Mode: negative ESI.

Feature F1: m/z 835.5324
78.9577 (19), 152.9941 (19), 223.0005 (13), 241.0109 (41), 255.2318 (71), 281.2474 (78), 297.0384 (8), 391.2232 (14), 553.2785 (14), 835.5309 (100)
Lipid: PI 16:0_18:1 (C43H81O13P, [M-H]-). Double-bond positions are not determined. Elutes at 268 s. Energy setting: 30.
Annotated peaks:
78.9577 O3P-
152.9941 C3H6O5P-
223.0005 C6H8O7P-
241.0109 C6H10O8P-
255.2318 C16H31O2-
281.2474 C18H33O2-
297.0384 C16H9O6-
553.2785 C25H46O11P-
835.5309 precursor

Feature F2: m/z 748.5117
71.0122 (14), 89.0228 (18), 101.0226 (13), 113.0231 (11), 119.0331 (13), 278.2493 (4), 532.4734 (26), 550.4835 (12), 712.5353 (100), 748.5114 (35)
Likely formula C40H75NO9 ([M+Cl]-, ion C40H75ClNO9-). Class: Sphingolipids. (p = 0.94). Elutes at 272 s. Energy setting: 30.
Annotated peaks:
113.0231 C5H5O3-
532.4734 C34H62NO3-
550.4835 C34H64NO4- loss of C6H11ClO5
712.5353 C40H74NO9- loss of HCl
748.5114 precursor

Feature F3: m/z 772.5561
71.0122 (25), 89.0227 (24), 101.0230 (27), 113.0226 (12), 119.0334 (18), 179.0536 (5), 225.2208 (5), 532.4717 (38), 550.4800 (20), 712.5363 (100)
Lipid HexCer 34:2;O3 (C40H75NO9, [M+CH3COO]-); chains and positions are not fixed. (p = 0.97). Elutes at 272 s. Energy setting: 30.
Annotated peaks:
101.0230 C4H5O3-
119.0334 C4H7O4-
225.2208 C15H29O-
532.4717 C34H62NO3-
550.4800 C34H64NO4-
712.5363 C40H74NO9- loss of C2H4O2

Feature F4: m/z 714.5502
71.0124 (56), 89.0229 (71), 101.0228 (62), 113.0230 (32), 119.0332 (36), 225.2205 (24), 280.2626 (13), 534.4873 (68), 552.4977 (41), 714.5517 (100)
Likely formula C40H77NO9 ([M-H]-, ion C40H76NO9-). Class: Sphingolipids. (p = 0.98). Elutes at 286 s. Energy setting: 30.
Annotated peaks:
89.0229 C3H5O3-
113.0230 C5H5O3-
225.2205 C15H29O-
280.2626 C18H34NO-
534.4873 C34H64NO3- loss of C6H12O6
552.4977 C34H66NO4- loss of C6H10O5
714.5517 precursor

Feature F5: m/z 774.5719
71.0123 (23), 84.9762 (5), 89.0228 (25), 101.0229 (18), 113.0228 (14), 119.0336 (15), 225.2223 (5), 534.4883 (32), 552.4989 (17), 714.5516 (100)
[M+CH3COO]- of C40H77NO9. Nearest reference: HexCer 34:1;O3; the fit is partial. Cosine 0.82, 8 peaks. Elutes at 287 s. Energy setting: 30.
Annotated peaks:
101.0229 C4H5O3-
113.0228 C5H5O3-
119.0336 C4H7O4-
225.2223 C15H29O-
534.4883 C34H64NO3-
552.4989 C34H66NO4-
714.5516 C40H76NO9- loss of C2H4O2

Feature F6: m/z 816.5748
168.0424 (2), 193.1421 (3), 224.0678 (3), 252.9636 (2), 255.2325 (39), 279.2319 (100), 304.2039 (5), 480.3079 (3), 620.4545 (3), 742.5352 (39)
PC 16:0_18:2, C42H80NO8P, [M+CH3COO]-; phosphatidylcholine by its class-specific fragments. Elutes at 305 s. Energy setting: 30.
Annotated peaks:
255.2325 C16H31O2-
279.2319 C18H31O2-
742.5352 C41H77NO8P- loss of C3H6O2

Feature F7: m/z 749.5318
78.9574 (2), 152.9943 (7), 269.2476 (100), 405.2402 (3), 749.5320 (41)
phosphatidylglycerol (or its isomer BMP); PG 17:0_17:0; C40H79O10P; [M-H]-. Elutes at 306 s. Energy setting: 30.
Annotated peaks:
152.9943 C3H6O5P-
269.2476 C17H33O2-
749.5320 precursor

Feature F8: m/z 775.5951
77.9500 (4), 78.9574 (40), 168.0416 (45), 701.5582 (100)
Likely formula C40H81N2O6P ([M+CH3COO]-, ion C42H84N2O8P-). (p = 1.00). Elutes at 307 s. Energy setting: 30.
Annotated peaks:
168.0416 C4H11NO4P-
701.5582 C39H78N2O6P- loss of C3H6O2

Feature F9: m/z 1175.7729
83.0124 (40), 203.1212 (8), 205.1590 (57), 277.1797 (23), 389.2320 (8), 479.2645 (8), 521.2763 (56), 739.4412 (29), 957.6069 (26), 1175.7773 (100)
Level 3: C73H108O12 | [M-H]- | Antioxidant 1010 or isomer | CC(C)(C)c1cc(CCC(=O)OCC(COC(=O)CCc2cc(C(C)(C)C)c(O)c(C(C)(C)C)c2)(COC(=O)CCc2cc(C(C)(C)C)c(O)c(C(C)(C)C)c2)COC(=O)CCc2cc(C(C)(C)C)c(O)c(C(C)(C)C)c2)cc(C(C)(C)C)c1O. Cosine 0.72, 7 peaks. Elutes at 331 s. Energy setting: 30.
Annotated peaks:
83.0124 C4H3O2-
205.1590 C14H21O-
277.1797 C17H25O3-
389.2320 C23H33O5-
739.4412 C43H63O10-
957.6069 C58H85O11-
1175.7773 precursor

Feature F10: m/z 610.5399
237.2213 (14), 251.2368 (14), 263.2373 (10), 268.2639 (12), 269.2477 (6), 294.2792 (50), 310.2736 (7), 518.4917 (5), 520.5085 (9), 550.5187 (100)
C35H69NO3, seen as [M+CH3COO]-: Cer 35:1;O2. (ceramide). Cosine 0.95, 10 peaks. Elutes at 361 s. Energy setting: 30.
Annotated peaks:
237.2213 C16H29O-
251.2368 C17H31O-
263.2373 C18H31O-
269.2477 C17H33O2-
294.2792 C19H36NO-
518.4917 C34H64NO2- loss of C3H8O3
550.5187 C35H68NO3- loss of C2H4O2

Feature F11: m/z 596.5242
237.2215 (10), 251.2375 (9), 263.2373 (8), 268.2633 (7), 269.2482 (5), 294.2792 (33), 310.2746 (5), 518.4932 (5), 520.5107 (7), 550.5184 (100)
Cer 35:1;O2, C35H69NO3, [M+HCOO]- (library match). Sum composition; the individual chains are not resolved. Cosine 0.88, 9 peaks. Elutes at 362 s. Energy setting: 30.
Annotated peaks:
237.2215 C16H29O-
251.2375 C17H31O-
263.2373 C18H31O-
268.2633 C17H34NO-
269.2482 C17H33O2-
294.2792 C19H36NO-
310.2746 C19H36NO2-
550.5184 C35H68NO3- loss of CH2O2

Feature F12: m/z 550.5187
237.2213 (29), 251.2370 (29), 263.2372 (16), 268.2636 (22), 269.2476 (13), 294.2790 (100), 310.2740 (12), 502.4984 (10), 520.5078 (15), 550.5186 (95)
C35H69NO3, seen as [M-H]-: Cer 35:1;O2. Sum composition; the individual chains are not resolved. Class: ceramide. May be an in-source fragment of F10. Elutes at 362 s. Energy setting: 30.
Annotated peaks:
237.2213 C16H29O-
251.2370 C17H31O-
263.2372 C18H31O-
268.2636 C17H34NO-
269.2476 C17H33O2-
294.2790 C19H36NO-
310.2740 C19H36NO2-
502.4984 C34H64NO- loss of CH4O2
520.5078 C34H66NO2- loss of CH2O
550.5186 precursor

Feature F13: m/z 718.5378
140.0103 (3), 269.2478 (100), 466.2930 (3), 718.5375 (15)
Head-group and chain ions give phosphatidylethanolamine: PE 17:0_17:0, C39H78NO8P, [M-H]-. The spectrum gives chain length, not branching or attachment site. Elutes at 378 s. Energy setting: 30.
Annotated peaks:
269.2478 C17H33O2-
718.5375 precursor

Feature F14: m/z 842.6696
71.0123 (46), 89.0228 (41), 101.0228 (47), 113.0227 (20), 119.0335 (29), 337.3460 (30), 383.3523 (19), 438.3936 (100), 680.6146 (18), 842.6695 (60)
Lipid HexCer 42:1;O4 (C48H93NO10, [M-H]-); chains and positions are not fixed. (p = 0.92). Elutes at 412 s. Energy setting: 30.
Annotated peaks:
101.0228 C4H5O3-
119.0335 C4H7O4-
337.3460 C23H45O-
383.3523 C24H47O3-
438.3936 C27H52NO3-
680.6146 C42H82NO5- loss of C6H10O5
842.6695 precursor

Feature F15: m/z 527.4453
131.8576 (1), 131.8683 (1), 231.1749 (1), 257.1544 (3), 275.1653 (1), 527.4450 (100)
Likely formula C35H60O3 ([M-H]-, ion C35H59O3-). (p = 0.95). Elutes at 429 s. Energy setting: 30.
Possible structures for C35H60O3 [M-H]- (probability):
CCCCCCCCCCCCCCCCCCOC(=O)C=Cc1cc(C(C)(C)C)c(O)c(C(C)(C)C)c1 0.45
CCCCCCCCCCCCCCCCCCOC(=O)C=Cc1cc(C(C)(C)C)cc(C(C)(C)C)c1O 0.08
octadecyl 2-(3,5-ditert-butyl-2-hydroxyphenyl)prop-2-enoate, C=C(C(=O)OCCCCCCCCCCCCCCCCCC)c1cc(C(C)(C)C)cc(C(C)(C)C)c1O 0.04
not listed 0.43
Annotated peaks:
231.1749 C16H23O-
257.1544 C17H21O2-
275.1653 C17H23O3-
527.4450 precursor

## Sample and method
Sample origin: Homo sapiens
Instrument: Thermo Q Exactive Plus Orbitrap
Study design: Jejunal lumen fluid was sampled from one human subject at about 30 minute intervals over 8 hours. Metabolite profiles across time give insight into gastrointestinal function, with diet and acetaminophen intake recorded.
Material: jejunum lumen supernatant
Method: CSH, negative mode
Time: time point 7
This injection: factor: Time point 7
Data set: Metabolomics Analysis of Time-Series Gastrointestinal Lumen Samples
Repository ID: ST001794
